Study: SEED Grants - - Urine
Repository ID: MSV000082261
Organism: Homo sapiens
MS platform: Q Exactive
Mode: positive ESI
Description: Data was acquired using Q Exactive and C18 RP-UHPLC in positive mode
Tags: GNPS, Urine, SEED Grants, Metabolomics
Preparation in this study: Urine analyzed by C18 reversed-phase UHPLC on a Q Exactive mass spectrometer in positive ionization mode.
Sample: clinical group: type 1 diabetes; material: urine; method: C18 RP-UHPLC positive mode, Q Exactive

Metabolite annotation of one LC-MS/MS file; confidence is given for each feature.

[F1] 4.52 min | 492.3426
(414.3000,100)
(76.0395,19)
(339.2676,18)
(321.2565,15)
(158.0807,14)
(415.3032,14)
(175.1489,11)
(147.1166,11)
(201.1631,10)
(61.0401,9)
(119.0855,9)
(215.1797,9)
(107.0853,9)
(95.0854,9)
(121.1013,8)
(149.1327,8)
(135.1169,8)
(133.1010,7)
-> Ion C27H46N3O5+, likely [M+H]+ of C27H45N3O5; structure open. Estimated probability 0.83.
Ranked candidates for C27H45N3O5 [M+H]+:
- CC(CCC(=O)NCC(=O)O)C1CCC2C3C(O)CC4CC(NC(N)=O)CCC4(C)C3CCC12C (in silico) 15%
- none of these 85%
Fragment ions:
- m/z 76.0395 C2H6NO2+
- m/z 95.0854 C7H11+
- m/z 107.0853 C8H11+
- m/z 119.0855 C9H11+
- m/z 121.1013 C9H13+
- m/z 133.1010 C10H13+
- m/z 135.1169 C10H15+
- m/z 147.1166 C11H15+
- m/z 149.1327 C11H17+
- m/z 158.0807 C7H12NO3+
- m/z 175.1489 C13H19+
- m/z 201.1631 C15H21+
- m/z 215.1797 C16H23+
- m/z 321.2565 C24H33+
- m/z 339.2676 C24H35O+
- m/z 414.3000 C26H40NO3+ (loss of CH6N2O2)

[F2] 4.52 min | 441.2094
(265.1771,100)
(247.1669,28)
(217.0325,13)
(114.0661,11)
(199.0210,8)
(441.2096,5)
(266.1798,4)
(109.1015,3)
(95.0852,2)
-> Ion C20H34NaO9+, likely [M+Na]+ of C20H34O9; structure open. Estimated probability 0.97.
Fragment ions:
- m/z 199.0210 C6H8NaO6+
- m/z 217.0325 C6H10NaO7+
- m/z 247.1669 C14H24NaO2+
- m/z 265.1771 C14H26NaO3+
- m/z 441.2096 C20H34NaO9+ (precursor)

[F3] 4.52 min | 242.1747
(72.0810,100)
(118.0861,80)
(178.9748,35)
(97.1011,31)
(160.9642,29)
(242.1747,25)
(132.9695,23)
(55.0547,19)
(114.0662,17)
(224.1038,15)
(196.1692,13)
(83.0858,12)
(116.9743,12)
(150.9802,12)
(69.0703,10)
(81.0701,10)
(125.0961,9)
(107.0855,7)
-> Composition C13H24NO3+; not identified further. Class: Carboxylic acids and derivatives. Estimated probability 1.00.
Fragment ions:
- m/z 55.0547 C4H7+
- m/z 69.0703 C5H9+
- m/z 72.0810 C4H10N+
- m/z 81.0701 C6H9+
- m/z 83.0858 C6H11+
- m/z 97.1011 C7H13+
- m/z 107.0855 C8H11+
- m/z 118.0861 C5H12NO2+
- m/z 125.0961 C8H13O+
- m/z 196.1692 C12H22NO+ (loss of CH2O2)
- m/z 242.1747 C13H24NO3+ (precursor)

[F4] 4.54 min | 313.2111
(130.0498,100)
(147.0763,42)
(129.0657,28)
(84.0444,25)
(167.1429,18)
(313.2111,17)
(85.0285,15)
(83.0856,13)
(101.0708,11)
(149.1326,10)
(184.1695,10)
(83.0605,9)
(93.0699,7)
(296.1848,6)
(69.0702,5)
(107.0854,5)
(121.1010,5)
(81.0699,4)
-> Composition C16H29N2O4+; not identified further. Class: Carboxylic acids and derivatives. Estimated probability 1.00.
Fragment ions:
- m/z 69.0702 C5H9+
- m/z 81.0699 C6H9+
- m/z 83.0605 C4H7N2+
- m/z 83.0856 C6H11+
- m/z 84.0444 C4H6NO+
- m/z 85.0285 C4H5O2+
- m/z 93.0699 C7H9+
- m/z 101.0708 C4H9N2O+
- m/z 107.0854 C8H11+
- m/z 121.1010 C9H13+
- m/z 129.0657 C5H9N2O2+
- m/z 130.0498 C5H8NO3+
- m/z 147.0763 C5H11N2O3+
- m/z 149.1326 C11H17+
- m/z 167.1429 C11H19O+
- m/z 184.1695 C11H22NO+
- m/z 296.1848 C16H26NO4+ (loss of NH3)
- m/z 313.2111 C16H29N2O4+ (precursor)

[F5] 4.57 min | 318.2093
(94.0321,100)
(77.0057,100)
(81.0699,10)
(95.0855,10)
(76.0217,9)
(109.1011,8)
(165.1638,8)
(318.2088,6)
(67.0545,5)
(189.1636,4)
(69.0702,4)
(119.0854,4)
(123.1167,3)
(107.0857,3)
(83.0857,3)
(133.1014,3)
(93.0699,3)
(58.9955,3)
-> Composition C16H32NO3S+; not identified further. Estimated probability 0.96.
Fragment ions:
- m/z 67.0545 C5H7+
- m/z 69.0702 C5H9+
- m/z 76.0217 C2H6NS+
- m/z 77.0057 C2H5OS+
- m/z 81.0699 C6H9+
- m/z 94.0321 C2H8NOS+
- m/z 95.0855 C7H11+
- m/z 109.1011 C8H13+
- m/z 165.1638 C12H21+
- m/z 189.1636 C14H21+
- m/z 318.2088 C16H32NO3S+ (precursor)

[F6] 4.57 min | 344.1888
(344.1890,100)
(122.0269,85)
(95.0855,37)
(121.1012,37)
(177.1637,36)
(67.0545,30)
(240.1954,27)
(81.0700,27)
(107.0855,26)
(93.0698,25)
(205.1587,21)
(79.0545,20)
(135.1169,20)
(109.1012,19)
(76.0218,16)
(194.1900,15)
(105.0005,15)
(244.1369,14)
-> Composition C17H30NO4S+; not identified further. Estimated probability 0.93.
Fragment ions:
- m/z 67.0545 C5H7+
- m/z 76.0218 C2H6NS+
- m/z 79.0545 C6H7+
- m/z 81.0700 C6H9+
- m/z 93.0698 C7H9+
- m/z 95.0855 C7H11+
- m/z 105.0005 C3H5O2S+
- m/z 107.0855 C8H11+
- m/z 109.1012 C8H13+
- m/z 121.1012 C9H13+
- m/z 122.0269 C3H8NO2S+
- m/z 135.1169 C10H15+
- m/z 177.1637 C13H21+
- m/z 194.1900 C13H24N+
- m/z 205.1587 C14H21O+
- m/z 240.1954 C14H26NO2+
- m/z 244.1369 C12H22NO2S+
- m/z 344.1890 C17H30NO4S+ (precursor)

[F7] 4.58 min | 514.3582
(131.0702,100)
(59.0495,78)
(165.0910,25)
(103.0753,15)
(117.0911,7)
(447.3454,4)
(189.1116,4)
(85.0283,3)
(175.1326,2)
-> Ion C24H52NO10+, likely [M+NH4]+ of C24H48O10; structure open. Estimated probability 0.97.
Ranked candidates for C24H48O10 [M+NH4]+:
- CC(O)COC(C)COC(C)COC(C)COC(C)COC(C)COC(C)COC(C)C(=O)O (in silico) 12%
- CC(O)COC(C)COC(C)COC(C)C(=O)OC(C)COC(C)COC(C)COC(C)CO 7%
- CC(O)COC(C)COC(C)COC(C)COC(C)COC(C)COC(C)COCCC(=O)O 4%
- none of these 77%
Fragment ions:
- m/z 59.0495 C3H7O+
- m/z 103.0753 C5H11O2+
- m/z 117.0911 C6H13O2+
- m/z 131.0702 C6H11O3+
- m/z 165.0910 C10H13O2+

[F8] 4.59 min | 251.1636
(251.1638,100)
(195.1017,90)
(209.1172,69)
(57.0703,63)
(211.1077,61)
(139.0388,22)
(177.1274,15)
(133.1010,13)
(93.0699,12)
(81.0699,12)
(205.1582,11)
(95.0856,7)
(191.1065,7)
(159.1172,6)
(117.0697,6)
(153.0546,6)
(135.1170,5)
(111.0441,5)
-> Composition C15H23O3+; not identified further. Estimated probability 1.00.
Fragment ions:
- m/z 57.0703 C4H9+
- m/z 81.0699 C6H9+
- m/z 93.0699 C7H9+
- m/z 95.0856 C7H11+
- m/z 111.0441 C6H7O2+
- m/z 117.0697 C9H9+
- m/z 133.1010 C10H13+
- m/z 135.1170 C10H15+
- m/z 139.0388 C7H7O3+
- m/z 153.0546 C8H9O3+ (loss of C7H14)
- m/z 159.1172 C12H15+ (loss of C3H8O3)
- m/z 177.1274 C12H17O+ (loss of C3H6O2)
- m/z 191.1065 C12H15O2+ (loss of C3H8O)
- m/z 195.1017 C11H15O3+ (loss of C4H8)
- m/z 205.1582 C14H21O+ (loss of CH2O2)
- m/z 209.1172 C12H17O3+ (loss of C3H6)
- m/z 251.1638 C15H23O3+ (precursor)

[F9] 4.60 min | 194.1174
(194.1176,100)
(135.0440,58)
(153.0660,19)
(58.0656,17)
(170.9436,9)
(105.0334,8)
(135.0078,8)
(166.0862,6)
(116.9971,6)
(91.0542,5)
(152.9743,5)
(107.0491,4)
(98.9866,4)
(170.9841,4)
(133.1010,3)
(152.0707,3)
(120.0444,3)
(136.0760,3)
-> Composition C11H16NO2+; not identified further. Estimated probability 0.96.
Fragment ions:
- m/z 58.0656 C3H8N+
- m/z 91.0542 C7H7+
- m/z 105.0334 C7H5O+ (loss of C4H11NO)
- m/z 107.0491 C7H7O+ (loss of C4H9NO)
- m/z 120.0444 C7H6NO+ (loss of C4H10O)
- m/z 133.1010 C10H13+ (loss of CH3NO2)
- m/z 135.0440 C8H7O2+ (loss of C3H9N)
- m/z 136.0760 C8H10NO+ (loss of C3H6O)
- m/z 152.0707 C8H10NO2+ (loss of C3H6)
- m/z 166.0862 C9H12NO2+ (loss of C2H4)
- m/z 194.1176 C11H16NO2+ (precursor)

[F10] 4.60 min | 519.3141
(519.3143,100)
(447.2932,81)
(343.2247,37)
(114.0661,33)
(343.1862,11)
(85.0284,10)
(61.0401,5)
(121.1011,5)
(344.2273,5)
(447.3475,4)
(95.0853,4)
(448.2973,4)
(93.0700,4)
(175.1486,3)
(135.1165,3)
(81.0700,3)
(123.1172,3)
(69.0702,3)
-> Ion C24H48NaO10+, likely [M+Na]+ of C24H48O10; structure open. This ion alone may not settle the call. Estimated probability 0.90.
Fragment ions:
- m/z 85.0284 C4H5O2+
- m/z 93.0700 C7H9+
- m/z 95.0853 C7H11+
- m/z 121.1011 C9H13+
- m/z 519.3143 C24H48NaO10+ (precursor)

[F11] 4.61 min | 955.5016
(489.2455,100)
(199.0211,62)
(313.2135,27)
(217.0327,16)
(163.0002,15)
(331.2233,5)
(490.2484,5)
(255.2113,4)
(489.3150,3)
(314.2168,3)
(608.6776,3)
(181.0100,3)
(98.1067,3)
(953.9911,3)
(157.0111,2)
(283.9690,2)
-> Composition C50H76NaO16+; not identified further. Class: Steroids and steroid derivatives. Estimated probability 0.98.
Fragment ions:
- m/z 163.0002 C6H4NaO4+
- m/z 199.0211 C6H8NaO6+
- m/z 217.0327 C6H10NaO7+
- m/z 313.2135 C19H30NaO2+
- m/z 331.2233 C19H32NaO3+

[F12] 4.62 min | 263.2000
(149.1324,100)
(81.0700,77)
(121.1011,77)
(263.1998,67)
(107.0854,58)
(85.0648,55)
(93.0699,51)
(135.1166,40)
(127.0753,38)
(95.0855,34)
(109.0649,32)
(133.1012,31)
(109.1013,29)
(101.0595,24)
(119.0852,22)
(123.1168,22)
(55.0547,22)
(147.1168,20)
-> Composition C17H27O2+; not identified further. Estimated probability 1.00.
Fragment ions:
- m/z 55.0547 C4H7+
- m/z 81.0700 C6H9+
- m/z 85.0648 C5H9O+
- m/z 93.0699 C7H9+
- m/z 95.0855 C7H11+
- m/z 101.0595 C5H9O2+
- m/z 107.0854 C8H11+
- m/z 109.0649 C7H9O+
- m/z 109.1013 C8H13+
- m/z 119.0852 C9H11+
- m/z 121.1011 C9H13+
- m/z 123.1168 C9H15+
- m/z 127.0753 C7H11O2+
- m/z 133.1012 C10H13+
- m/z 135.1166 C10H15+
- m/z 147.1168 C11H15+
- m/z 149.1324 C11H17+
- m/z 263.1998 C17H27O2+ (precursor)

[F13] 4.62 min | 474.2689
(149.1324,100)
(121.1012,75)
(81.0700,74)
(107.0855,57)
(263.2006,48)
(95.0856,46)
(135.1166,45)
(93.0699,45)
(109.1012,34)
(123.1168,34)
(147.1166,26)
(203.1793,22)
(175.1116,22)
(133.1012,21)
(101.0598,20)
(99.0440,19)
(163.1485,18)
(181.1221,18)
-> Ion C23H40NO9+, likely [M+NH4]+ of C23H36O9; structure open. Estimated probability 0.95.
Fragment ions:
- m/z 81.0700 C6H9+
- m/z 93.0699 C7H9+
- m/z 95.0856 C7H11+
- m/z 99.0440 C5H7O2+
- m/z 101.0598 C5H9O2+
- m/z 107.0855 C8H11+
- m/z 109.1012 C8H13+
- m/z 121.1012 C9H13+
- m/z 123.1168 C9H15+
- m/z 133.1012 C10H13+
- m/z 135.1166 C10H15+
- m/z 147.1166 C11H15+
- m/z 149.1324 C11H17+
- m/z 163.1485 C12H19+
- m/z 175.1116 C12H15O+
- m/z 181.1221 C11H17O2+
- m/z 203.1793 C15H23+
- m/z 263.2006 C17H27O2+

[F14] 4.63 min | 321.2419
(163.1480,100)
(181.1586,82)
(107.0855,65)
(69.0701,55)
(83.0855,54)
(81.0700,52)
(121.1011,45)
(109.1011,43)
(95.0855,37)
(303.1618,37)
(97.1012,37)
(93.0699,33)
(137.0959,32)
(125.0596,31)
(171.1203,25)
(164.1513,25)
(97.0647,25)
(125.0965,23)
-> Composition C20H33O3+; not identified further. Estimated probability 1.00.
Ranked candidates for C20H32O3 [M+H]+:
- CCC(C)C=C(C)CC(C)CC(C)c1oc(=O)c(C)c(O)c1C 12%
- none of these 88%
Fragment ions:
- m/z 69.0701 C5H9+
- m/z 81.0700 C6H9+
- m/z 83.0855 C6H11+
- m/z 93.0699 C7H9+
- m/z 95.0855 C7H11+
- m/z 97.0647 C6H9O+
- m/z 97.1012 C7H13+
- m/z 107.0855 C8H11+
- m/z 109.1011 C8H13+
- m/z 121.1011 C9H13+
- m/z 125.0596 C7H9O2+
- m/z 125.0965 C8H13O+
- m/z 137.0959 C9H13O+
- m/z 163.1480 C12H19+
- m/z 181.1586 C12H21O+

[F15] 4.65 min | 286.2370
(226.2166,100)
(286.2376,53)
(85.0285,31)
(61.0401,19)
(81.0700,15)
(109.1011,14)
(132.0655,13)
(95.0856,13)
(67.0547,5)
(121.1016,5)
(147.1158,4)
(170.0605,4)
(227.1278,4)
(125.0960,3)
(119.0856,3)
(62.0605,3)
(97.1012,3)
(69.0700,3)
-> Formula only (level 4): C16H31NO3, [M+H]+.
Fragment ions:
- m/z 67.0547 C5H7+
- m/z 81.0700 C6H9+
- m/z 85.0285 C4H5O2+
- m/z 95.0856 C7H11+
- m/z 109.1011 C8H13+
- m/z 121.1016 C9H13+
- m/z 132.0655 C5H10NO3+
- m/z 147.1158 C11H15+
- m/z 226.2166 C14H28NO+ (loss of C2H4O2)
- m/z 286.2376 C16H32NO3+ (precursor)

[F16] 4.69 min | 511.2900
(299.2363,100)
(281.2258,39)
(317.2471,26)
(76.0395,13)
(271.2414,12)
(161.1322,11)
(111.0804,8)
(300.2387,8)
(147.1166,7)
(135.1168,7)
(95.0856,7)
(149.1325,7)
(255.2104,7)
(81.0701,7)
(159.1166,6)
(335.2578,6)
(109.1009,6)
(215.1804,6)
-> Ion C27H43O9+, likely [M+H]+ of C27H42O9; structure open. Estimated probability 0.90.
Fragment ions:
- m/z 81.0701 C6H9+
- m/z 95.0856 C7H11+
- m/z 109.1009 C8H13+
- m/z 111.0804 C7H11O+
- m/z 135.1168 C10H15+
- m/z 147.1166 C11H15+
- m/z 149.1325 C11H17+
- m/z 159.1166 C12H15+
- m/z 161.1322 C12H17+
- m/z 255.2104 C19H27+
- m/z 271.2414 C20H31+
- m/z 281.2258 C21H29+
- m/z 299.2363 C21H31O+
- m/z 317.2471 C21H33O2+
- m/z 335.2578 C21H35O3+

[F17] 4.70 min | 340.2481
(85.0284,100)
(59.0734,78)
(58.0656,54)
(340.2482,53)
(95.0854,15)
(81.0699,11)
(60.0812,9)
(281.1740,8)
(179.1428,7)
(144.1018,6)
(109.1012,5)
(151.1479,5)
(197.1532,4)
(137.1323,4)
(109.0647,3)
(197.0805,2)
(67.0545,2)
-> Lipid: CAR 12:2 (C19H33NO4, [M+H]+). Double-bond position and branching are not determined.
Fragment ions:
- m/z 58.0656 C3H8N+
- m/z 60.0812 C3H10N+
- m/z 81.0699 C6H9+
- m/z 85.0284 C4H5O2+
- m/z 95.0854 C7H11+
- m/z 109.1012 C8H13+
- m/z 144.1018 C7H14NO2+
- m/z 151.1479 C11H19+
- m/z 179.1428 C12H19O+
- m/z 197.1532 C12H21O2+
- m/z 281.1740 C16H25O4+ (loss of C3H9N)
- m/z 340.2482 C19H34NO4+ (precursor)

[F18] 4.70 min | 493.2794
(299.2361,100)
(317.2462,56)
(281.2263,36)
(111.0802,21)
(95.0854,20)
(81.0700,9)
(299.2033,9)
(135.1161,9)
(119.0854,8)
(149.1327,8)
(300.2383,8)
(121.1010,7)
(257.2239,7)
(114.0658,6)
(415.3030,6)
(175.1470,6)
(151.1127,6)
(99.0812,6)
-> Composition C27H41O8+; not identified further. Class: Steroids and steroid derivatives. Estimated probability 0.99.
Fragment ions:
- m/z 81.0700 C6H9+
- m/z 95.0854 C7H11+
- m/z 99.0812 C6H11O+
- m/z 111.0802 C7H11O+
- m/z 119.0854 C9H11+
- m/z 121.1010 C9H13+
- m/z 135.1161 C10H15+
- m/z 149.1327 C11H17+
- m/z 175.1470 C13H19+
- m/z 281.2263 C21H29+
- m/z 299.2361 C21H31O+
- m/z 317.2462 C21H33O2+

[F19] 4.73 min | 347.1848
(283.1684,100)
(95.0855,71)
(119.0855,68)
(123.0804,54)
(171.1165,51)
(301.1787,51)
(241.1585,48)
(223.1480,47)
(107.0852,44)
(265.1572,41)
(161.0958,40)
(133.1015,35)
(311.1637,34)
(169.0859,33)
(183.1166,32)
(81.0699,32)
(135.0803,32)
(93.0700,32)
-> Composition C20H27O5+; not identified further. Estimated probability 1.00.
Fragment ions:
- m/z 81.0699 C6H9+
- m/z 93.0700 C7H9+
- m/z 95.0855 C7H11+
- m/z 107.0852 C8H11+
- m/z 119.0855 C9H11+
- m/z 123.0804 C8H11O+
- m/z 133.1015 C10H13+
- m/z 135.0803 C9H11O+
- m/z 161.0958 C11H13O+
- m/z 169.0859 C9H13O3+
- m/z 171.1165 C13H15+
- m/z 183.1166 C14H15+
- m/z 223.1480 C17H19+
- m/z 241.1585 C17H21O+
- m/z 265.1572 C19H21O+ (loss of CH6O4)
- m/z 283.1684 C19H23O2+ (loss of CH2O2 + H2O)
- m/z 301.1787 C19H25O3+ (loss of CH2O2)
- m/z 311.1637 C20H23O3+ (loss of 2 H2O)

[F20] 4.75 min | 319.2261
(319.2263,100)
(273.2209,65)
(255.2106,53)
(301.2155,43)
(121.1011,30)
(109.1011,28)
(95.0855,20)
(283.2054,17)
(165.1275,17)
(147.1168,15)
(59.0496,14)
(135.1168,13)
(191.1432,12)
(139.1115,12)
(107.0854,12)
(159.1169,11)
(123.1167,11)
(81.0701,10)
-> Composition C20H31O3+; not identified further. Estimated probability 1.00.
Fragment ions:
- m/z 59.0496 C3H7O+
- m/z 81.0701 C6H9+
- m/z 95.0855 C7H11+
- m/z 107.0854 C8H11+
- m/z 109.1011 C8H13+
- m/z 121.1011 C9H13+
- m/z 123.1167 C9H15+
- m/z 135.1168 C10H15+
- m/z 139.1115 C9H15O+
- m/z 147.1168 C11H15+
- m/z 159.1169 C12H15+
- m/z 165.1275 C11H17O+
- m/z 191.1432 C13H19O+
- m/z 255.2106 C19H27+ (loss of CH2O2 + H2O)
- m/z 273.2209 C19H29O+ (loss of CH2O2)
- m/z 283.2054 C20H27O+ (loss of 2 H2O)
- m/z 301.2155 C20H29O2+ (loss of H2O)
- m/z 319.2263 C20H31O3+ (precursor)
